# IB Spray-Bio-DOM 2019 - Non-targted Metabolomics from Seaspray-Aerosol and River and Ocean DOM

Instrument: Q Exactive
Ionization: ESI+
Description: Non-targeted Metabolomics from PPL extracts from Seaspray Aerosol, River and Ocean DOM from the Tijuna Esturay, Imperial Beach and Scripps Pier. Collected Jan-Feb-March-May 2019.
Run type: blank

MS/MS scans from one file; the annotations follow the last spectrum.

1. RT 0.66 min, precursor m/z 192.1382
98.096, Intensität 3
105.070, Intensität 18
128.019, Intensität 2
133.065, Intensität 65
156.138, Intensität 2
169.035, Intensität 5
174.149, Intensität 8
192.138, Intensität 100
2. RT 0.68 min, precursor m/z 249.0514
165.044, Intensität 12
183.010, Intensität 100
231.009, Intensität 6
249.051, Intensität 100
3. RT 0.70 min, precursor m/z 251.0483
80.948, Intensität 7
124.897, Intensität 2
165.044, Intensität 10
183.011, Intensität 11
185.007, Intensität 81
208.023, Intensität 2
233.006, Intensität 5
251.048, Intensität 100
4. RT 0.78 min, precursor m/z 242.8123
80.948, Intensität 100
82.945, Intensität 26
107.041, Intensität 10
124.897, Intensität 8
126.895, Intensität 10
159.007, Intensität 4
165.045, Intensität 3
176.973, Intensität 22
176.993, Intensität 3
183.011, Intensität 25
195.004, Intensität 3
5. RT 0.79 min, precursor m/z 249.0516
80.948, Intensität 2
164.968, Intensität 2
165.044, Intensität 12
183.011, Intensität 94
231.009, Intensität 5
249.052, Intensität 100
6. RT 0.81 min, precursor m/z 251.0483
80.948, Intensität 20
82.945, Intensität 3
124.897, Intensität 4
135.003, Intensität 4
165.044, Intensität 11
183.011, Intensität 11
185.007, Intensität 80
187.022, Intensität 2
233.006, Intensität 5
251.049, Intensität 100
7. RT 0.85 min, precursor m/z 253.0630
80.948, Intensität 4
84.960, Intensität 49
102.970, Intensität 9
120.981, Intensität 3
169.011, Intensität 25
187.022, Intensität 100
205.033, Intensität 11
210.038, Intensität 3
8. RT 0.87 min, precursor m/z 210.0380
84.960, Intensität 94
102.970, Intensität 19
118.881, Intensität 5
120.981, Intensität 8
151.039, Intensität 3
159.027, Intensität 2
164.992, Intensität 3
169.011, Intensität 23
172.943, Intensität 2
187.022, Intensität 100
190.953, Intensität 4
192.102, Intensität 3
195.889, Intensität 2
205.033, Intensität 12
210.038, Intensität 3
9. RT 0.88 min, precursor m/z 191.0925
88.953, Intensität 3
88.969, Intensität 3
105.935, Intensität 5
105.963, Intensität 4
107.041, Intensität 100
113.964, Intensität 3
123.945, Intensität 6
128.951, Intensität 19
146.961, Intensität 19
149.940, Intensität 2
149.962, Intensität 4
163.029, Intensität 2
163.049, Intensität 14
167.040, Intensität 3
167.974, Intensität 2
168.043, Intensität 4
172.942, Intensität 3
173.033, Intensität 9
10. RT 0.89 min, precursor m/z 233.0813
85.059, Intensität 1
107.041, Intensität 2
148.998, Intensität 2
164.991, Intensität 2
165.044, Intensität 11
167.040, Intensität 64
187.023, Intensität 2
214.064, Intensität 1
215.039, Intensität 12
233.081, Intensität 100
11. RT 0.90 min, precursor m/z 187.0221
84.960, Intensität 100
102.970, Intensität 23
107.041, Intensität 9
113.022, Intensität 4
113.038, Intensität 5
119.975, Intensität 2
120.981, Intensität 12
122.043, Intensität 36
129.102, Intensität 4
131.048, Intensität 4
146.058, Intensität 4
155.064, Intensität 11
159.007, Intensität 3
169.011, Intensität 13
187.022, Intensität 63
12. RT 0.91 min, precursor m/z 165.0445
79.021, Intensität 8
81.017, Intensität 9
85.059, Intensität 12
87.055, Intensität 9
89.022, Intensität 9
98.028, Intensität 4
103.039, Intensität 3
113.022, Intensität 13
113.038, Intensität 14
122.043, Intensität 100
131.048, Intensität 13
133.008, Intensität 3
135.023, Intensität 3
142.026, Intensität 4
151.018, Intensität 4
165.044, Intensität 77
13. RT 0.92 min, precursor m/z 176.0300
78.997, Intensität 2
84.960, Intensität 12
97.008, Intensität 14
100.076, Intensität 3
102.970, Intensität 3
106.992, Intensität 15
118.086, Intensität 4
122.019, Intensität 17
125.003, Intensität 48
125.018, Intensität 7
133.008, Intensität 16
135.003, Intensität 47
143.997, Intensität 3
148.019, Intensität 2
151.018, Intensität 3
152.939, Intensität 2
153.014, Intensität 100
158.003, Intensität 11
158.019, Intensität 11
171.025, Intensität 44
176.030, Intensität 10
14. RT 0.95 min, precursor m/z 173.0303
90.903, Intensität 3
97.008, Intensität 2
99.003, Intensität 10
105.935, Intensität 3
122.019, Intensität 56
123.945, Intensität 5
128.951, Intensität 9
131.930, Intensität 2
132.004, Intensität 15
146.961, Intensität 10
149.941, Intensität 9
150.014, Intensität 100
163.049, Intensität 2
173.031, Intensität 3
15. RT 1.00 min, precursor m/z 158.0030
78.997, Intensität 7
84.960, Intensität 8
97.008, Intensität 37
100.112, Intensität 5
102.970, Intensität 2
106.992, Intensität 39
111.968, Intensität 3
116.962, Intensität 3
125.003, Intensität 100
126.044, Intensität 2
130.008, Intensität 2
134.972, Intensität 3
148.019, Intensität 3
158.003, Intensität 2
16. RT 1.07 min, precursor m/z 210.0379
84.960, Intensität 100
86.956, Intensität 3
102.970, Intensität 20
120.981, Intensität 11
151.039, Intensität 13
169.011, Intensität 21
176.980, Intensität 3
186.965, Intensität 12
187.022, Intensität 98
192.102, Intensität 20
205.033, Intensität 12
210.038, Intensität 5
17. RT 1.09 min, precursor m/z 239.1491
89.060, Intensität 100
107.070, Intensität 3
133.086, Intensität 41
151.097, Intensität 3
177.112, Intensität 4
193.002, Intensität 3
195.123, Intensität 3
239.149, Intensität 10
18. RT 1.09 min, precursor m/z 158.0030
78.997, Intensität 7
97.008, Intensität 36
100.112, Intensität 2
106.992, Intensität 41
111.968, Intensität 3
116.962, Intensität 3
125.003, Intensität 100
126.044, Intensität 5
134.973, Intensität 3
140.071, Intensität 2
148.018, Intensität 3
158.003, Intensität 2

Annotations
1 (192.1382): Ion formula C12H18NO+; adduct and structure open.
Peak assignments: 192.138 precursor; 133.065 C9H9O+ (loss of C3H9N); 105.070 C8H9+ (loss of C4H9NO); 98.096 C6H12N+ (loss of C6H6O)
Possible structures for C12H18NO [M]+ (probability): 0.46 (4-acetylphenyl)methyl-trimethylazanium, CC(=O)c1ccc(C[N+](C)(C)C)cc1; 0.06 trimethyl-(2-oxo-3-phenylpropyl)azanium, C[N+](C)(C)CC(=O)Cc1ccccc1; 0.05 trimethyl-(2-oxo-1-phenylpropyl)azanium, CC(=O)C(c1ccccc1)[N+](C)(C)C; 0.43 something else
2 (249.0514): No annotation.
3 (251.0483): Unknown.
4 (242.8123): Not annotated.
5 (249.0516): Not annotated.
6 (251.0483): Unassigned.
7 (253.0630): No confident match or formula.
8 (210.0380): Unassigned.
9 (191.0925): No annotation.
10 (233.0813): No annotation.
11 (187.0221): No annotation.
12 (165.0445): No confident match or formula.
13 (176.0300): Unassigned.
14 (173.0303): Unknown.
15 (158.0030): Unknown.
16 (210.0379): Unassigned.
17 (239.1491): Ion formula C10H23O6+; adduct and structure open. Likely class: Organooxygen compounds. Possibly formed in the source.
Peak assignments: 239.149 precursor; 177.112 C8H17O4+ (loss of C2H6O2); 133.086 C6H13O3+ (loss of C4H10O3); 89.060 C4H9O2+ (loss of C6H14O4)
18 (158.0030): No confident match or formula.
